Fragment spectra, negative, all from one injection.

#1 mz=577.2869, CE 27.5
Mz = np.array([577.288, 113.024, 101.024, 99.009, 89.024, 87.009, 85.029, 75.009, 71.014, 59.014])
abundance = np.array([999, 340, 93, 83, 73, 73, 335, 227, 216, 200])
label = ["C27H45O13- precursor", "C5H5O3-", "C4H5O3-", "C4H3O3-", "C3H5O3-", "C3H3O3-", "C4H5O2-", "C2H3O3-", "C3H3O2-", "C2H3O2-"]
The ion is C27H45O13-. Confidence 1.00.

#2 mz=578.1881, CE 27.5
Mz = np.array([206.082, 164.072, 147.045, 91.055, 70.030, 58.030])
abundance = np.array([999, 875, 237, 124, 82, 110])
label = ["C11H12NO3-", "C9H10NO2-", "C9H7O2-", "C7H7-", "C3H4NO-", "C2H4NO-"]
Formula only (level 4): C27H33NO13, [M-H]-.

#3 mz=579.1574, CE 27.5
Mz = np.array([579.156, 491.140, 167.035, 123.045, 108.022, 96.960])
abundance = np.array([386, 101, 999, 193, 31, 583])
label = ["C23H31O17- precursor", "", "C8H7O4-", "C7H7O2-", "", ""]
C23H31O17-; most likely C23H32O17 as [M-H]-. No structure assigned. Likely class: Tannins. Confidence 0.92.

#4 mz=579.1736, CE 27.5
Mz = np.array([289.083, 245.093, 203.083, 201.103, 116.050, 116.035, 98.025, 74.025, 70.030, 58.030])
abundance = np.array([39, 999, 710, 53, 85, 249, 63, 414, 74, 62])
label = ["", "C13H13N2O3-", "C11H11N2O2-", "C12H13N2O-", "C8H6N-", "C4H6NO3-", "C4H4NO2-", "C2H4NO2-", "C3H4NO-", "C2H4NO-"]
The ion is C28H27N4O10-. Confidence 0.95.
Chance of each structure for C14H14N2O5 [2M-H]-: Malonyltryptophan, O=C(O)CC(=O)NC(Cc1c[nH]c2ccccc12)C(=O)O: 0.30; other: 0.70

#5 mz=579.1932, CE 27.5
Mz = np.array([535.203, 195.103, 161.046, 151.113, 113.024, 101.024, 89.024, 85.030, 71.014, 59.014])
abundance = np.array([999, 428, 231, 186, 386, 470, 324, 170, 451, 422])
label = ["C23H35O14- loss of CO2", "C11H15O3-", "C6H9O5-", "C10H15O-", "C5H5O3-", "C4H5O3-", "C3H5O3-", "C4H5O2-", "C3H3O2-", "C2H3O2-"]
The ion is C24H35O16-. Confidence 0.99.

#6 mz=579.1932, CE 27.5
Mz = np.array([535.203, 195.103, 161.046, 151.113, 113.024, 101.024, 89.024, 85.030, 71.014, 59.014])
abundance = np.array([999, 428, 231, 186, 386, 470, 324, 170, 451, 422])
label = ["C23H35O14- loss of CO2", "C11H15O3-", "C6H9O5-", "C10H15O-", "C5H5O3-", "C4H5O3-", "C3H5O3-", "C4H5O2-", "C3H3O2-", "C2H3O2-"]
The ion is C24H35O16-. Confidence 0.99.

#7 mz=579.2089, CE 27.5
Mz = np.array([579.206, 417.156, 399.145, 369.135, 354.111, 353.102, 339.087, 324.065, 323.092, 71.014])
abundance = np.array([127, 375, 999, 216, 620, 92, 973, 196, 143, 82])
label = ["C28H35O13- precursor", "C22H25O8-", "C22H23O7-", "C21H21O6-", "C20H18O6-•", "", "C19H15O6-", "C18H12O6-•", "C19H15O5-", "C3H3O2-"]
C28H35O13-; most likely C28H36O13 as [M-H]-. No structure assigned. Confidence 0.99.
Chance of each structure for C28H36O13 [M-H]-: COc1cc(C2c3c(cc(OC)c(O)c3OC)C=C(CO)C2COC2OC(CO)C(O)C(O)C2O)cc(OC)c1O (in silico): 0.07; COc1cc(C2c3c(cc(OC)c(O)c3OC)C=C(COC3OC(CO)C(O)C(O)C3O)C2CO)cc(OC)c1O (in silico): 0.06; other: 0.87

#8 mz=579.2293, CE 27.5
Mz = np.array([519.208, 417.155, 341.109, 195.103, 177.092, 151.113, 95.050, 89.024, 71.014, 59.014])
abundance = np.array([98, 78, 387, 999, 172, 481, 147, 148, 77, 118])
label = ["C23H35O13- loss of C2H4O2", "", "C12H21O11-", "C11H15O3-", "C11H13O2-", "C10H15O-", "C6H7O-", "C3H5O3-", "C3H3O2-", "C2H3O2-"]
Best ion formula, uncertain: C25H39O15-. Confidence 0.81.

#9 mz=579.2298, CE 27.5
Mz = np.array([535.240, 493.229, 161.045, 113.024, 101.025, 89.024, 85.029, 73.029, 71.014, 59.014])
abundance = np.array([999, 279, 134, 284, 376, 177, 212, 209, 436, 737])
label = ["C24H39O13- loss of CO2", "C22H37O12- loss of C3H2O3", "C6H9O5-", "C5H5O3-", "C4H5O3-", "C3H5O3-", "C4H5O2-", "C3H5O2-", "C3H3O2-", "C2H3O2-"]
The ion is C25H39O15-. Confidence 0.99.

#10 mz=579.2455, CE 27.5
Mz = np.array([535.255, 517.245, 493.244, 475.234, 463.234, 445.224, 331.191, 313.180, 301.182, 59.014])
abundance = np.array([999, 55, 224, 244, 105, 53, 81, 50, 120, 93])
label = ["C28H39O10- loss of CO2", "C28H37O9- loss of CH2O3", "C26H37O9- loss of C3H2O3", "C26H35O8-", "C25H35O8-", "C25H33O7-", "C20H27O4-", "C20H25O3-", "C19H25O3-", "C2H3O2-"]
C29H39O12-; most likely C29H40O12 as [M-H]-. No structure assigned. Confidence 0.98.

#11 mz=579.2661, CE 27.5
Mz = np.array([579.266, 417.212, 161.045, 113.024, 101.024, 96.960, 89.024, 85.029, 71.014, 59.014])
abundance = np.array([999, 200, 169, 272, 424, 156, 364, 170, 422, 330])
label = ["C26H43O14- precursor", "C20H33O9-", "C6H9O5-", "C5H5O3-", "C4H5O3-", "", "C3H5O3-", "C4H5O2-", "C3H3O2-", "C2H3O2-"]
The ion is C26H43O14-. Confidence 1.00.

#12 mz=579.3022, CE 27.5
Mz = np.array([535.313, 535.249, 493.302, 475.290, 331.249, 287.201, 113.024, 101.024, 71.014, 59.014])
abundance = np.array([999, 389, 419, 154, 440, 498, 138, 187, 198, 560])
label = ["C26H47O11- loss of CO2", "", "C24H45O10- loss of C3H2O3", "", "C18H35O5-", "C19H27O2-", "C5H5O3-", "C4H5O3-", "C3H3O2-", "C2H3O2-"]
C27H47O13-; most likely C27H48O13 as [M-H]-. No structure assigned. Confidence 0.94.

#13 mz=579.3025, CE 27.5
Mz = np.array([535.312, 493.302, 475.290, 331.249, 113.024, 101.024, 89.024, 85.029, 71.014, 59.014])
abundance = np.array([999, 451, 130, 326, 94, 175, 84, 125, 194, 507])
label = ["C26H47O11- loss of CO2", "C24H45O10- loss of C3H2O3", "", "C18H35O5-", "C5H5O3-", "C4H5O3-", "C3H5O3-", "C4H5O2-", "C3H3O2-", "C2H3O2-"]
C27H47O13-; most likely C27H48O13 as [M-H]-. No structure assigned. Confidence 0.96.

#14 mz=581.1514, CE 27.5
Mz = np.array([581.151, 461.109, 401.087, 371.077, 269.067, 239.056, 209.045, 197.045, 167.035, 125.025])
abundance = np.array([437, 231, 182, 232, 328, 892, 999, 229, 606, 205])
label = ["C26H29O15- precursor", "C22H21O11-", "", "C19H15O8-", "C12H13O7-", "C11H11O6-", "C10H9O5-", "C9H9O5-", "C8H7O4-", ""]
Level 3: C26H30O15 | [M-H]- | c12c(c(OC3OC(CO)C(O)C(O)C3O)cc(O)c1C1OCC(O)C(O)C1O)C(=O)CC(c1ccc(O)c(O)c1)O2 or isomer.

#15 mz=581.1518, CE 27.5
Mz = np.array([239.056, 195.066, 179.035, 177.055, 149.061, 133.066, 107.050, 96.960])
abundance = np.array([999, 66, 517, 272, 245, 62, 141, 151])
label = ["C11H11O6-", "C10H11O4-", "C9H7O4-", "C10H9O3-", "C9H9O2-", "C9H9O-", "C7H7O-", ""]
The ion is C26H29O15-. Confidence 0.99.

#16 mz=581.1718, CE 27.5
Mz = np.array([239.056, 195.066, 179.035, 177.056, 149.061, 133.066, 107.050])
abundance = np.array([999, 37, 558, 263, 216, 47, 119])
label = ["C11H11O6-", "", "C9H7O4-", "C10H9O3-", "C9H9O2-", "C9H9O-", "C7H7O-"]
Level 4: C23H33O17-.

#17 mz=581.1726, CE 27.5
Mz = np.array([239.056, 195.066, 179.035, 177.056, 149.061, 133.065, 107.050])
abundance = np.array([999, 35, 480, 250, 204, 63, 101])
label = ["C11H11O6-", "", "C9H7O4-", "C10H9O3-", "C9H9O2-", "C9H9O-", "C7H7O-"]
The ion is best explained as C23H33O17-.

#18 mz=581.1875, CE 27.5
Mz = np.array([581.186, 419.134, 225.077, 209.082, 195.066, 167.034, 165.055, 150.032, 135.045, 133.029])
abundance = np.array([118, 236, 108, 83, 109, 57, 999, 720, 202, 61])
label = ["C27H33O14- precursor", "C21H23O9-", "C11H13O5-", "C11H13O4-", "C10H11O4-", "", "C9H9O3-", "C8H6O3-•", "C8H7O2-", "C8H5O2-"]
C27H33O14-; most likely C27H34O14 as [M-H]-. No structure assigned. Confidence 0.98.

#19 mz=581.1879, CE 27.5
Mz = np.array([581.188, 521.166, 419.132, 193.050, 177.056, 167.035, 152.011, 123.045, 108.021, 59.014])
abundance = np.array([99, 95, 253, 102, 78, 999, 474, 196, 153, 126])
label = ["C27H33O14- precursor", "C25H29O12- loss of C2H4O2", "", "C10H9O4-", "C10H9O3-", "C8H7O4-", "C7H4O4-•", "C7H7O2-", "C6H4O2-•", "C2H3O2-"]
C27H33O14-; most likely C27H34O14 as [M-H]-. No structure assigned. Confidence 0.94.

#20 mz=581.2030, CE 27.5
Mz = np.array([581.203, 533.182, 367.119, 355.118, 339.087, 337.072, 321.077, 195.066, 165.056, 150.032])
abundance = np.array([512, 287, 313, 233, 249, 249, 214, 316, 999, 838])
label = ["C31H33O11- precursor", "C30H29O9- loss of CH4O2", "C21H19O6-", "C20H19O6-", "", "C19H13O6-", "C19H13O5-", "C10H11O4-", "C9H9O3-", "C8H6O3-•"]
C31H33O11-; most likely C31H34O11 as [M-H]-. No structure assigned. Likely class: 2-arylbenzofuran flavonoids. Confidence 0.98.
Chance of each structure for C31H34O11 [M-H]-: buddlenol A, COc1cc(C(O)C(CO)Oc2c(OC)cc(C3Oc4c(OC)cc(C=CC=O)cc4C3CO)cc2OC)ccc1O: 0.44; other: 0.56

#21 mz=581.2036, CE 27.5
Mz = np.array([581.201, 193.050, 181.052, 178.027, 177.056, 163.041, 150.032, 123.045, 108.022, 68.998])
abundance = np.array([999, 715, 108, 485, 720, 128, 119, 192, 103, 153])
label = ["C31H33O11- precursor", "C10H9O4-", "C9H9O4-", "C9H6O4-•", "C10H9O3-", "C9H7O3-", "C8H6O3-•", "C7H7O2-", "C6H4O2-•", "C3HO2-"]
C31H33O11-; most likely C31H34O11 as [M-H]-. No structure assigned. Confidence 0.94.
Chance of each structure for C31H34O11 [M-H]-: COc1cc(C(=O)C(CO)Oc2c(OC)cc(C3Oc4c(OC)cc(C=CCO)cc4C3CO)cc2OC)ccc1O (in silico): 0.13; other: 0.87

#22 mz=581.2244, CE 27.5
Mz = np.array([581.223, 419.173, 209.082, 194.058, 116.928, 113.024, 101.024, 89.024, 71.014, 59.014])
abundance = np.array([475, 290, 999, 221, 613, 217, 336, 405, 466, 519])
label = ["C28H37O13- precursor", "C22H27O8-", "C11H13O4-", "C10H10O4-•", "", "C5H5O3-", "C4H5O3-", "C3H5O3-", "C3H3O2-", "C2H3O2-"]
C28H37O13-; most likely C28H38O13 as [M-H]-. No structure assigned. Confidence 0.99.

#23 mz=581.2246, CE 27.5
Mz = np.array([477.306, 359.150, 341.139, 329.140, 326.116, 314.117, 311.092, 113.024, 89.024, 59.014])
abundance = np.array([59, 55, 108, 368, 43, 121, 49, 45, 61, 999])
label = ["", "C20H23O6-", "C20H21O5-", "C19H21O5-", "", "C18H18O5-•", "C18H15O5-", "C5H5O3-", "C3H5O3-", "C2H3O2-"]
Best ion formula, uncertain: C28H37O13-. Confidence 0.83.

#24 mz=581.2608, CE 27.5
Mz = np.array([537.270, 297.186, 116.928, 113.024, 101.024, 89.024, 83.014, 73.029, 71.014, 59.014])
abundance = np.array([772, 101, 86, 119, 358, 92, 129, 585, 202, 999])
label = ["C28H41O10- loss of CO2", "C20H25O2-", "", "C5H5O3-", "C4H5O3-", "C3H5O3-", "C4H3O2-", "C3H5O2-", "C3H3O2-", "C2H3O2-"]
C29H41O12-; most likely C29H42O12 as [M-H]-. No structure assigned. Confidence 0.94.

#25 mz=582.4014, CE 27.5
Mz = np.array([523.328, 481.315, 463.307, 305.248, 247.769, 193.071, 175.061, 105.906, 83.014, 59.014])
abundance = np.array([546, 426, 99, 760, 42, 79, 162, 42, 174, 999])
label = ["C29H47O8- loss of C3H9N", "", "C27H43O6-", "C20H33O2-", "", "C7H13O6-", "C7H11O5-", "", "C4H3O2-", "C2H3O2-"]
Level 4: C32H56NO8-.

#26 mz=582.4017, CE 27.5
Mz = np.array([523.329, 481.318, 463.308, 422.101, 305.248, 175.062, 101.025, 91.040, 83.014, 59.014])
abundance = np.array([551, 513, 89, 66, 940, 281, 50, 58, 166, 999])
label = ["C29H47O8- loss of C3H9N", "C27H45O7-", "C27H43O6-", "", "C20H33O2-", "C7H11O5-", "C4H5O3-", "C3H7O3-", "C4H3O2-", "C2H3O2-"]
Formula only (level 4): ion C32H56NO8-; adduct uncertain.

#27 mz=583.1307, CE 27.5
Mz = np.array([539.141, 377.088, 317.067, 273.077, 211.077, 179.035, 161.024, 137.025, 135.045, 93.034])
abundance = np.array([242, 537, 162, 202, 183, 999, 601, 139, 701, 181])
label = ["C24H27O14- loss of CO2", "C18H17O9-", "C16H13O7-", "C15H13O5-", "C14H11O2-", "C9H7O4-", "C9H5O3-", "C7H5O3-", "C8H7O2-", "C6H5O-"]
C25H27O16-; most likely C25H28O16 as [M-H]-. No structure assigned. Confidence 0.97.

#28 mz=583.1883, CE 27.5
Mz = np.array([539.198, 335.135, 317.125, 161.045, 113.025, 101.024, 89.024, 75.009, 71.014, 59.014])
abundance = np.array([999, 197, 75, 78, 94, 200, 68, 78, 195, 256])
label = ["C22H35O15- loss of CO2", "C14H23O9-", "C14H21O8-", "C6H9O5-", "C5H5O3-", "C4H5O3-", "C3H5O3-", "C2H3O3-", "C3H3O2-", "C2H3O2-"]
Best ion formula, uncertain: C23H35O17-. Confidence 0.84.

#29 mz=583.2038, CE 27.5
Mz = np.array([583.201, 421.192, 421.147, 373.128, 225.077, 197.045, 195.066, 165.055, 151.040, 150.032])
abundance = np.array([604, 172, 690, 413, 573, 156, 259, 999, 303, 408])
label = ["C27H35O14- precursor", "", "", "", "C11H13O5-", "C9H9O5-", "C10H11O4-", "C9H9O3-", "C8H7O3-", "C8H6O3-•"]
C27H35O14-; most likely C27H36O14 as [M-H]-. No structure assigned. Likely class: Lignan glycosides. Confidence 0.93.

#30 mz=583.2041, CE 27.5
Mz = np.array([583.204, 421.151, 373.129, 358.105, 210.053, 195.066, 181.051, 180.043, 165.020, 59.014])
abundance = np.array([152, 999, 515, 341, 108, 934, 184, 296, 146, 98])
label = ["C27H35O14- precursor", "C21H25O9-", "C20H21O7-", "C19H18O7-•", "C10H10O5-•", "C10H11O4-", "C9H9O4-", "C9H8O4-•", "C8H5O4-", "C2H3O2-"]
C27H35O14-; most likely C27H36O14 as [M-H]-. No structure assigned. Likely class: Lignan glycosides. Confidence 0.99.

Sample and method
Organism listed for the study: Selaginella moellendorffii
Acquired on: Q Exactive
Study: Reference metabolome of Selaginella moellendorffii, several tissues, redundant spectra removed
